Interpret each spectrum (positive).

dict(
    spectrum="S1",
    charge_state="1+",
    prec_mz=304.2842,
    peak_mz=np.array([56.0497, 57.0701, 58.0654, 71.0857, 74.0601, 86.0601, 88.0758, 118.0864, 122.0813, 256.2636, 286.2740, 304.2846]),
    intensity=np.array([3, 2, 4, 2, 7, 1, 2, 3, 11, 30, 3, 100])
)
The ion is C17H38NO3+. Class: Organonitrogen compounds. It comes off at 1078 s.
Peak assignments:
56.0497 = C3H6N+
57.0701 = C4H9+
58.0654 = C3H8N+
71.0857 = C5H11+
74.0601 = C3H8NO+
86.0601 = C4H8NO+
88.0758 = C4H10NO+
118.0864 = C5H12NO2+ (C12H26O lost)
122.0813 = C4H12NO3+ (C13H26 lost)
256.2636 = C16H34NO+ (CH4O2 lost)
286.2740 = C17H36NO2+ (H2O lost)
304.2846 = C17H38NO3+ precursor

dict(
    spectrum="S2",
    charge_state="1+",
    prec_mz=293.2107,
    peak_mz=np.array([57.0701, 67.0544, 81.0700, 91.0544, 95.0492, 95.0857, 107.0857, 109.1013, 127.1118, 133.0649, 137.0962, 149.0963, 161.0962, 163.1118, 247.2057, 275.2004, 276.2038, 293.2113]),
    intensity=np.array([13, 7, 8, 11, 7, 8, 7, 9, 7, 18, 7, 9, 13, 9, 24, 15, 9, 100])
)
The ion is C18H29O3+. It comes off at 1080 s.
Peak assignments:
57.0701 = C4H9+
67.0544 = C5H7+
81.0700 = C6H9+
91.0544 = C7H7+
95.0492 = C6H7O+ (C12H22O2 lost)
95.0857 = C7H11+ (C11H18O3 lost)
107.0857 = C8H11+ (C10H18O3 lost)
109.1013 = C8H13+ (C10H16O3 lost)
127.1118 = C8H15O+ (C10H14O2 lost)
133.0649 = C9H9O+ (C9H20O2 lost)
137.0962 = C9H13O+ (C9H16O2 lost)
149.0963 = C10H13O+ (C8H16O2 lost)
161.0962 = C11H13O+ (C7H16O2 lost)
163.1118 = C11H15O+ (C7H14O2 lost)
247.2057 = C17H27O+ (CH2O2 lost)
275.2004 = C18H27O2+ (H2O lost)
293.2113 = C18H29O3+ precursor

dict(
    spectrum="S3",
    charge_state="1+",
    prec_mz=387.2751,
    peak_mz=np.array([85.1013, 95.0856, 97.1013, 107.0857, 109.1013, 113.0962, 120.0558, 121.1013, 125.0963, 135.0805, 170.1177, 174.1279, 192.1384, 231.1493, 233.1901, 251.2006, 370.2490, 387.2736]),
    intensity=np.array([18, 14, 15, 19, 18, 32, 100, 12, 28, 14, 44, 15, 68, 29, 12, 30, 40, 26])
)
Ion C22H35N4O2+; neutral C22H34N4O2, RDBE 8; structure open. It comes off at 1081 s.
Peak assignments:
85.1013 = C6H13+
95.0856 = C7H11+
97.1013 = C7H13+
107.0857 = C8H11+
109.1013 = C8H13+
113.0962 = C7H13O+
120.0558 = C6H6N3+
121.1013 = C9H13+
125.0963 = C8H13O+
135.0805 = C9H11O+
170.1177 = C9H16NO2+
174.1279 = C12H16N+
192.1384 = C12H18NO+ (C10H17N3O lost)
231.1493 = C14H19N2O+ (C8H16N2O lost)
233.1901 = C16H25O+ (C6H10N4O lost)
251.2006 = C16H27O2+ (C6H8N4 lost)
370.2490 = C22H32N3O2+ (NH3 lost)
387.2736 = C22H35N4O2+ precursor

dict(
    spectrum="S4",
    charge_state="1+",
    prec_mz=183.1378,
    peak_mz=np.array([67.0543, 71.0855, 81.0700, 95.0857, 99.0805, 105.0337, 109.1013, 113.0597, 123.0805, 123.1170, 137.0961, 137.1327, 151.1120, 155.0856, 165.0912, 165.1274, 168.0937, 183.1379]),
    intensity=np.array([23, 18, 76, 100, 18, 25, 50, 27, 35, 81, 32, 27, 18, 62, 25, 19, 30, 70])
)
The ion is C11H19O2+. It comes off at 1083 s.
Peak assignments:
67.0543 = C5H7+ (C6H12O2 lost)
71.0855 = C5H11+ (C6H8O2 lost)
81.0700 = C6H9+ (C5H10O2 lost)
95.0857 = C7H11+ (C4H8O2 lost)
99.0805 = C6H11O+ (C5H8O lost)
109.1013 = C8H13+ (C3H6O2 lost)
113.0597 = C6H9O2+ (C5H10 lost)
123.0805 = C8H11O+ (C3H8O lost)
123.1170 = C9H15+ (C2H4O2 lost)
137.0961 = C9H13O+ (C2H6O lost)
137.1327 = C10H17+ (CH2O2 lost)
151.1120 = C10H15O+ (CH4O lost)
165.1274 = C11H17O+ (H2O lost)
183.1379 = C11H19O2+ precursor

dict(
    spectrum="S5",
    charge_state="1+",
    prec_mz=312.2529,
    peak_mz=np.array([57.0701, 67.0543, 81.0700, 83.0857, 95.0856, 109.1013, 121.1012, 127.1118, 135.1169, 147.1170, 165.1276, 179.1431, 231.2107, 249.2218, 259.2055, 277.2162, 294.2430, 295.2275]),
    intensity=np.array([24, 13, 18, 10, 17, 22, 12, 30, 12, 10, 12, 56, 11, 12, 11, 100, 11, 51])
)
The ion is C18H34NO3+. It comes off at 1084 s.
Peak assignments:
57.0701 = C4H9+
67.0543 = C5H7+
81.0700 = C6H9+
83.0857 = C6H11+
95.0856 = C7H11+
109.1013 = C8H13+
121.1012 = C9H13+ (C9H21NO3 lost)
127.1118 = C8H15O+ (C10H19NO2 lost)
135.1169 = C10H15+ (C8H19NO3 lost)
147.1170 = C11H15+ (C7H19NO3 lost)
165.1276 = C11H17O+ (C7H17NO2 lost)
179.1431 = C12H19O+ (C6H15NO2 lost)
231.2107 = C17H27+ (CH7NO3 lost)
249.2218 = C17H29O+ (CH5NO2 lost)
259.2055 = C18H27O+ (2 H2O + NH3 lost)
277.2162 = C18H29O2+ (H2O + NH3 lost)
294.2430 = C18H32NO2+ (H2O lost)
295.2275 = C18H31O3+ (NH3 lost)

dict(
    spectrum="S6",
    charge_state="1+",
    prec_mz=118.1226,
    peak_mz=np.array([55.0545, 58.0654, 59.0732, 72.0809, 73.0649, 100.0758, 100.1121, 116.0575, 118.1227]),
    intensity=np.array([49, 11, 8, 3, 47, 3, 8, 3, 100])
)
Ion C6H16NO+, likely [M+H]+ of C6H15NO; structure open. It comes off at 1088 s.
Peak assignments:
55.0545 = C4H7+ (C2H9NO lost)
58.0654 = C3H8N+ (C3H8O lost)
72.0809 = C4H10N+ (C2H6O lost)
73.0649 = C4H9O+ (C2H7N lost)
100.1121 = C6H14N+ (H2O lost)
118.1227 = C6H16NO+ precursor
Candidates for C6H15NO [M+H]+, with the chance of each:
2-(Dimethylamino)-2-methylpropan-1-ol, CN(C)C(C)(C)CO, p=0.10
4-(dimethylamino)butan-1-ol, CN(C)CCCCO, p=0.08
other, p=0.82

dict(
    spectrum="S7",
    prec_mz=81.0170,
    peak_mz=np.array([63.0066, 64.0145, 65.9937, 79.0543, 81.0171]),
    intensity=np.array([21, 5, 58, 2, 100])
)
Unassigned. It comes off at 1090 s.

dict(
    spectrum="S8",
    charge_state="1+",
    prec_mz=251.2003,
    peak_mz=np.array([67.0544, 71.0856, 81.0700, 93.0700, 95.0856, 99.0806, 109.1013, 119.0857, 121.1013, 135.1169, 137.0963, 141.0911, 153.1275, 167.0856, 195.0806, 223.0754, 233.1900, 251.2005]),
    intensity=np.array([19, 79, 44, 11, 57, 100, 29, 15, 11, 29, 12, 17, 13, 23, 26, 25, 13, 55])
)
The ion is C16H27O2+. It comes off at 1095 s.
Peak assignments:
67.0544 = C5H7+ (C11H20O2 lost)
71.0856 = C5H11+ (C11H16O2 lost)
81.0700 = C6H9+ (C10H18O2 lost)
93.0700 = C7H9+ (C9H18O2 lost)
95.0856 = C7H11+ (C9H16O2 lost)
99.0806 = C6H11O+ (C10H16O lost)
109.1013 = C8H13+ (C8H14O2 lost)
119.0857 = C9H11+ (C7H16O2 lost)
121.1013 = C9H13+ (C7H14O2 lost)
135.1169 = C10H15+ (C6H12O2 lost)
137.0963 = C9H13O+ (C7H14O lost)
141.0911 = C8H13O2+ (C8H14 lost)
153.1275 = C10H17O+ (C6H10O lost)
233.1900 = C16H25O+ (H2O lost)
251.2005 = C16H27O2+ precursor

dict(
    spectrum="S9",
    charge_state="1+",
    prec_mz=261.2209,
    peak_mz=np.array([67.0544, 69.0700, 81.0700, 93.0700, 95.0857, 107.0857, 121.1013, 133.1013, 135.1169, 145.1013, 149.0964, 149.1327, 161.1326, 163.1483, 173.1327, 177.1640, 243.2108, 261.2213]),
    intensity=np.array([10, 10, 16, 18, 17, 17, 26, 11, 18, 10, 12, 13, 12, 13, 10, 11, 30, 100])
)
The ion is C18H29O+. Class: Fatty Acyls. It comes off at 1096 s.
Peak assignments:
67.0544 = C5H7+ (C13H22O lost)
69.0700 = C5H9+ (C13H20O lost)
81.0700 = C6H9+ (C12H20O lost)
93.0700 = C7H9+ (C11H20O lost)
95.0857 = C7H11+ (C11H18O lost)
107.0857 = C8H11+ (C10H18O lost)
121.1013 = C9H13+ (C9H16O lost)
133.1013 = C10H13+ (C8H16O lost)
135.1169 = C10H15+ (C8H14O lost)
145.1013 = C11H13+ (C7H16O lost)
149.0964 = C10H13O+ (C8H16 lost)
149.1327 = C11H17+ (C7H12O lost)
161.1326 = C12H17+ (C6H12O lost)
163.1483 = C12H19+ (C6H10O lost)
173.1327 = C13H17+ (C5H12O lost)
177.1640 = C13H21+ (C5H8O lost)
243.2108 = C18H27+ (H2O lost)
261.2213 = C18H29O+ precursor

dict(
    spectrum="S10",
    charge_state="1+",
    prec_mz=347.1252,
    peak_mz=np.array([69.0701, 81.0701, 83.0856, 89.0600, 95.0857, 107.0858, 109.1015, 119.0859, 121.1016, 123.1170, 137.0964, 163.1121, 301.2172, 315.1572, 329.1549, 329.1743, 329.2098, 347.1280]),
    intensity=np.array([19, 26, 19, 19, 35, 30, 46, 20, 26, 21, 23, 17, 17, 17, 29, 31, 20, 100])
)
The ion is C20H20NaO4+. Another ion of the same compound would help confirm this. It comes off at 1098 s.
Peak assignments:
69.0701 = C5H9+
81.0701 = C6H9+
83.0856 = C6H11+
95.0857 = C7H11+
107.0858 = C8H11+
109.1015 = C8H13+
119.0859 = C9H11+
121.1016 = C9H13+
123.1170 = C9H15+
137.0964 = C9H13O+
163.1121 = C11H15O+ (C9H5NaO3 lost)
347.1280 = C20H20NaO4+ precursor

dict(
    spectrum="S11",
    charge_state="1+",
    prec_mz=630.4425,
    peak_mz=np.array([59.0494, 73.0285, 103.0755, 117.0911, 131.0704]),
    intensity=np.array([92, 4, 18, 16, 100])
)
Ion C30H64NO12+, likely [M+NH4]+ of C30H60O12; structure open. It comes off at 1098 s.
Peak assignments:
59.0494 = C3H7O+
73.0285 = C3H5O2+
103.0755 = C5H11O2+
117.0911 = C6H13O2+
131.0704 = C6H11O3+
Candidates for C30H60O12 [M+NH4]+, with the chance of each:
CC(O)COC(C)COC(C)COC(C)COC(C)COC(C)COC(C)COC(C)COC(C)COC(C)C(=O)O (in silico), p=0.11
CC(O)COC(C)COC(C)COC(C)COC(C)COC(C)COC(C)COC(C)COC(C)COCCC(=O)O, p=0.04
other, p=0.85

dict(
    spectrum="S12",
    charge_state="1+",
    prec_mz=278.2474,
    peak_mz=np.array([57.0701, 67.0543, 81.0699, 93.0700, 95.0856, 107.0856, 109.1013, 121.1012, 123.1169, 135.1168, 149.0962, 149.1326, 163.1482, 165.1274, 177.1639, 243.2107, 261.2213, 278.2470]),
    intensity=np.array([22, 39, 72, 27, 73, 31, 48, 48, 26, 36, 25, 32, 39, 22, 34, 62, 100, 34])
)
The ion is C18H32NO+. It comes off at 1099 s.
Peak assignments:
57.0701 = C4H9+
67.0543 = C5H7+
81.0699 = C6H9+ (C12H23NO lost)
93.0700 = C7H9+ (C11H23NO lost)
95.0856 = C7H11+ (C11H21NO lost)
107.0856 = C8H11+ (C10H21NO lost)
109.1013 = C8H13+ (C10H19NO lost)
121.1012 = C9H13+ (C9H19NO lost)
123.1169 = C9H15+ (C9H17NO lost)
135.1168 = C10H15+ (C8H17NO lost)
149.0962 = C10H13O+ (C8H19N lost)
149.1326 = C11H17+ (C7H15NO lost)
163.1482 = C12H19+ (C6H13NO lost)
165.1274 = C11H17O+ (C7H15N lost)
177.1639 = C13H21+ (C5H11NO lost)
243.2107 = C18H27+ (H2O + NH3 lost)
261.2213 = C18H29O+ (NH3 lost)
278.2470 = C18H32NO+ precursor

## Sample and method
Mass spectrometer: Q Exactive HF
Study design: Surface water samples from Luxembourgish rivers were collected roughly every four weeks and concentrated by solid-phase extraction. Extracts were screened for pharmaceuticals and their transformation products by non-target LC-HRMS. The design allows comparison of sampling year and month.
Setting: river, Luxembourg monitoring
Extract: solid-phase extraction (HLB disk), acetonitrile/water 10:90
Material: river surface water
Method: LC-HRMS Q Exactive HF, positive mode
Project: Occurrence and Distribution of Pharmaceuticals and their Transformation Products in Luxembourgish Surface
